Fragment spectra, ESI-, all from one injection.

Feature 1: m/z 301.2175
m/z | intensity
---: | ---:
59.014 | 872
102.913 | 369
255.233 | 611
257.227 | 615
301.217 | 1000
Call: Ion C20H29O2-, likely [M-H]- of C20H30O2; structure open. Retention 695 s. Energy setting: 35.
Annotated peaks: 59.014: C2H3O2- | 257.227: C19H29- | 301.217: C20H29O2- precursor

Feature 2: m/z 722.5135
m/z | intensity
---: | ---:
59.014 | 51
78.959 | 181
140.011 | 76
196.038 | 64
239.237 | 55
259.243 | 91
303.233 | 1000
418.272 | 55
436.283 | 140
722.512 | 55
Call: Ion C41H73NO7P-, likely [M-H]- of C41H74NO7P; structure open. Retention 695 s. Energy setting: 35.
Annotated peaks: 59.014: C2H3O2- | 78.959: O3P- | 140.011: C2H7NO4P- | 196.038: C5H11NO5P- | 239.237: C16H31O- | 259.243: C19H31- | 303.233: C20H31O2- | 418.272: C21H41NO5P- | 436.283: C21H43NO6P- | 722.512: C41H73NO7P- precursor

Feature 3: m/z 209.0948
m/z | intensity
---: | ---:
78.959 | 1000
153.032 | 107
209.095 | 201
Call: Ion C8H18O4P-, likely [M-H]- of C8H19O4P; structure open. Retention 695 s. Energy setting: 35.
Annotated peaks: 78.959: O3P- | 153.032: C4H10O4P- | 209.095: C8H18O4P- precursor
Candidates for C8H19O4P [M-H]-, with the chance of each: Di-n-butyl phosphate, CCCCOP(=O)(O)OCCCC, p=0.36 | bis(2-methylpropyl) hydrogen phosphate, CC(C)COP(=O)(O)OCC(C)C, p=0.05 | ditert-butyl hydrogen phosphate, CC(C)(C)OP(=O)(O)OC(C)(C)C, p=0.04 | something else, p=0.55

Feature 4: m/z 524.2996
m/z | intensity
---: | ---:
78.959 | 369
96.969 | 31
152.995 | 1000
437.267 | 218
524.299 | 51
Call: [M-H]- of LPS 18:0, C24H48NO9P; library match, given at the level the spectrum supports. The spectrum gives chain length, not branching or attachment site. (lysophosphatidylserine). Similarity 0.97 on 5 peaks. Retention 695 s. Energy setting: 35.
Annotated peaks: 78.959: O3P- | 152.995: C3H6O5P- | 437.267: C21H42O7P- | 524.299: C24H47NO9P- precursor

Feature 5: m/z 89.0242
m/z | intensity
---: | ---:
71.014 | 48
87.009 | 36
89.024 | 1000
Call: Ion C3H5O3-, likely [M-H]- of C3H6O3; structure open. Retention 696 s. Energy setting: 35.
Annotated peaks: 71.014: C3H3O2- | 89.024: C3H5O3- precursor
Candidates for C3H6O3 [M-H]-, with the chance of each: Lactic acid, CC(O)C(=O)O, p=0.36 | Dihydroxyacetone, O=C(CO)CO, p=0.08 | something else, p=0.56

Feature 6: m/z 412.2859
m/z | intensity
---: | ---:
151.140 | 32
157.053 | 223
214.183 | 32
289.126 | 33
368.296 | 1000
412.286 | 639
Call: Ion formula C26H38NO3-; adduct and structure open. Retention 696 s. Energy setting: 35.
Annotated peaks: 157.053: C10H7NO-• | 368.296: C25H38NO- | 412.286: C26H38NO3- precursor
Candidates for C26H39NO3 [M-H]-, with the chance of each: CC(C)N(C(=O)C1CCC2C3CC=C4C=C(C(=O)O)CCC4C3CCC12C)C(C)C, p=0.14 | CC(C)N(C(=O)C1CCC2C3CCC4=C(CCC(C(=O)O)=C4)C3CCC12C)C(C)C, p=0.10 | CC(C)CC(NC(=O)C1(C)CCCC2(C)c3ccc(C(C)C)cc3CCC12)C(=O)O, p=0.06 | something else, p=0.70

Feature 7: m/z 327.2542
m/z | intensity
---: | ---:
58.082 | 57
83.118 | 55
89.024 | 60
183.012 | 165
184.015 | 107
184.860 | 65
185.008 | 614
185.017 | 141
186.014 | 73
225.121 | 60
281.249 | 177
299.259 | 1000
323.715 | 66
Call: Ion formula C19H35O4-; adduct and structure open. Retention 697 s. Energy setting: 35.
Annotated peaks: 89.024: C3H5O3- | 281.249: C18H33O2- | 299.259: C18H35O3-

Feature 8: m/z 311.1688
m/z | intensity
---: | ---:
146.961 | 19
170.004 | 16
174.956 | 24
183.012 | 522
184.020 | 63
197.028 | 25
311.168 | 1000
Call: Ion C17H27O3S-, likely [M-H]- of C17H28O3S; structure open. Class: Benzene and substituted derivatives. Retention 698 s. Energy setting: 35.
Annotated peaks: 183.012: C8H7O3S- | 184.020: C8H8O3S-• | 197.028: C9H9O3S- | 311.168: C17H27O3S- precursor
Candidates for C17H28O3S [M-H]-, with the chance of each: 4-undecan-3-ylbenzenesulfonic acid, CCCCCCCCC(CC)c1ccc(S(=O)(=O)O)cc1, p=0.13 | 4-undecan-6-ylbenzenesulfonic acid, CCCCCC(CCCCC)c1ccc(S(=O)(=O)O)cc1, p=0.11 | C11-LAS, CCCCCCC(CCCC)c1ccc(S(=O)(=O)O)cc1, p=0.07 | 4-undecan-2-ylbenzenesulfonic acid, CCCCCCCCCC(C)c1ccc(S(=O)(=O)O)cc1, p=0.07 | something else, p=0.62

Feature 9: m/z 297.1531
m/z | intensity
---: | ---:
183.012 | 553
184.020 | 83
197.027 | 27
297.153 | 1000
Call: Ion formula C16H25O3S-; adduct and structure open. Class: Benzene and substituted derivatives. Retention 698 s. Energy setting: 35.
Annotated peaks: 183.012: C8H7O3S- | 184.020: C8H8O3S-• | 197.027: C9H9O3S- | 297.153: C16H25O3S- precursor

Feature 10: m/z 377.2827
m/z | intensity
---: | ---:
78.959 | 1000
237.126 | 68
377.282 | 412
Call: Ion C20H42O4P-, likely [M-H]- of C20H43O4P; structure open. Retention 698 s. Energy setting: 35.
Annotated peaks: 78.959: O3P- | 237.126: C10H22O4P- | 377.282: C20H42O4P- precursor
Candidates for C20H43O4P [M-H]-, with the chance of each: didecyl hydrogen phosphate, CCCCCCCCCCOP(=O)(O)OCCCCCCCCCC, p=0.29 | bis(3,7-dimethyloctyl) hydrogen phosphate, CC(C)CCCC(C)CCOP(=O)(O)OCCC(C)CCCC(C)C, p=0.07 | bis(8-methylnonyl) hydrogen phosphate, CC(C)CCCCCCCOP(=O)(O)OCCCCCCCC(C)C, p=0.05 | didecan-5-yl hydrogen phosphate, CCCCCC(CCCC)OP(=O)(O)OC(CCCC)CCCCC, p=0.03 | something else, p=0.56

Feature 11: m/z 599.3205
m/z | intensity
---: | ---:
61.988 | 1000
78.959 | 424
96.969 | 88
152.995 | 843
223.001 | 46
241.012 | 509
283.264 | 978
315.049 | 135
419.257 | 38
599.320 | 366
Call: lysophosphatidylinositol; LPI 18:0; C27H53O12P; [M-H]-. Branching and the place of the chain on the backbone are not determined. Retention 699 s. Energy setting: 35.
Annotated peaks: 78.959: O3P- | 96.969: H2O4P- | 152.995: C3H6O5P- | 223.001: C6H8O7P- | 241.012: C6H10O8P- | 283.264: C18H35O2- | 599.320: C27H52O12P- precursor

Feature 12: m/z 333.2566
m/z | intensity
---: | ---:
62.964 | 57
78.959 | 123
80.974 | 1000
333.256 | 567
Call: Ion C18H38O3P-, likely [M-H]- of C18H39O3P; structure open. Retention 700 s. Energy setting: 35.
Annotated peaks: 78.959: O3P- | 80.974: H2O3P- | 333.256: C18H38O3P- precursor
Candidates for C18H39O3P [M-H]-, with the chance of each: CCCCCCCCCCCCCCCCCCO[PH](=O)O, p=0.29 | octadecan-3-yl dihydrogen phosphite, CCCCCCCCCCCCCCCC(CC)OP(O)O, p=0.03 | CC(C)CCCCCCCCCCCCCCCOP(O)O (in silico), p=0.03 | something else, p=0.65

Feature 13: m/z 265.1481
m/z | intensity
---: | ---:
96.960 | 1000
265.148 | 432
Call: [M-H]- of C12H26O4S: Dodecyl sulfate, CCCCCCCCCCCCOS(=O)(=O)O, or an isomer much like it. Class: Organic sulfuric acids and derivatives. Retention 700 s. Energy setting: 35.
Annotated peaks: 96.960: HO4S- | 265.148: C12H25O4S- precursor
Candidates for C12H26O4S [M-H]-, with the chance of each: Dodecyl sulfate, CCCCCCCCCCCCOS(=O)(=O)O, p=0.91 | something else, p=0.09

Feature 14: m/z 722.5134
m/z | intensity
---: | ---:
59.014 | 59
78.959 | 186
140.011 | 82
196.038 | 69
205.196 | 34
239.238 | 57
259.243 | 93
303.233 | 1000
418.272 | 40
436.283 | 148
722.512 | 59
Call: Ion C41H73NO7P-, likely [M-H]- of C41H74NO7P; structure open. Class: Glycerophospholipids. Retention 700 s. Energy setting: 35.
Annotated peaks: 59.014: C2H3O2- | 78.959: O3P- | 140.011: C2H7NO4P- | 196.038: C5H11NO5P- | 239.238: C16H31O- | 259.243: C19H31- | 303.233: C20H31O2- | 436.283: C21H43NO6P- | 722.512: C41H73NO7P- precursor

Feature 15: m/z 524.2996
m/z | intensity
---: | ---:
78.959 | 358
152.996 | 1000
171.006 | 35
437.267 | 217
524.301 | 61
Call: Lipid LPS 18:0 (C24H48NO9P, [M-H]-), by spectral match. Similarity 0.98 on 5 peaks. Retention 700 s. Energy setting: 35.
Annotated peaks: 78.959: O3P- | 152.996: C3H6O5P- | 171.006: C3H8O6P- | 437.267: C21H42O7P- | 524.301: C24H47NO9P- precursor

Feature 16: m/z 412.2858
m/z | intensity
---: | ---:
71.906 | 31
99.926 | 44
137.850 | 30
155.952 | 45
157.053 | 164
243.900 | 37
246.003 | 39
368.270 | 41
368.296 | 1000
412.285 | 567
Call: Ion C26H38NO3-, likely [M-H]- of C26H39NO3; structure open. Retention 702 s. Energy setting: 35.
Annotated peaks: 157.053: C10H7NO-• | 368.296: C25H38NO- | 412.285: C26H38NO3- precursor

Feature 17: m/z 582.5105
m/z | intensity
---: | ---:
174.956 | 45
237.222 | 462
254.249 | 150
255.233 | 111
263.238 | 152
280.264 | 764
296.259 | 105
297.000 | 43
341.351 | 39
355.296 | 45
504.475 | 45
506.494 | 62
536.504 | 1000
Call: Ion formula C35H68NO5-; adduct and structure open. Class: Sphingolipids. Retention 703 s. Energy setting: 35.
Annotated peaks: 237.222: C16H29O- | 254.249: C16H32NO- | 255.233: C16H31O2- | 263.238: C18H31O- | 280.264: C18H34NO- | 296.259: C18H34NO2- | 506.494: C33H64NO2- | 536.504: C34H66NO3-

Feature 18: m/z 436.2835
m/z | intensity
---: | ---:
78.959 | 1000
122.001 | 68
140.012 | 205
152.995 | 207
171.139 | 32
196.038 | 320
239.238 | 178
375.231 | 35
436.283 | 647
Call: Ion formula C21H43NO6P-; adduct and structure open. Class: Glycerophospholipids. Retention 703 s. Energy setting: 35.
Annotated peaks: 78.959: O3P- | 122.001: C2H5NO3P- | 140.012: C2H7NO4P- | 152.995: C3H6O5P- | 196.038: C5H11NO5P- | 239.238: C16H31O- | 436.283: C21H43NO6P- precursor

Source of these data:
Sample origin: Homo sapiens
MS platform: Thermo Fusion Tribrid Orbitrap
Study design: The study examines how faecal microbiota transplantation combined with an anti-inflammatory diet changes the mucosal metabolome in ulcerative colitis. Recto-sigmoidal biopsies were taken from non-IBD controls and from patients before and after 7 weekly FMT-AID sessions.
Sample metadata: clinical group: ulcerative colitis; treatment: after FMT-AID; material: colon biopsy; factor: Post-FMT; chromatography: Reversed phase; ACQUITY UPLC CSH C18 (100 x 1 mm, 1.7 um)
Dataset: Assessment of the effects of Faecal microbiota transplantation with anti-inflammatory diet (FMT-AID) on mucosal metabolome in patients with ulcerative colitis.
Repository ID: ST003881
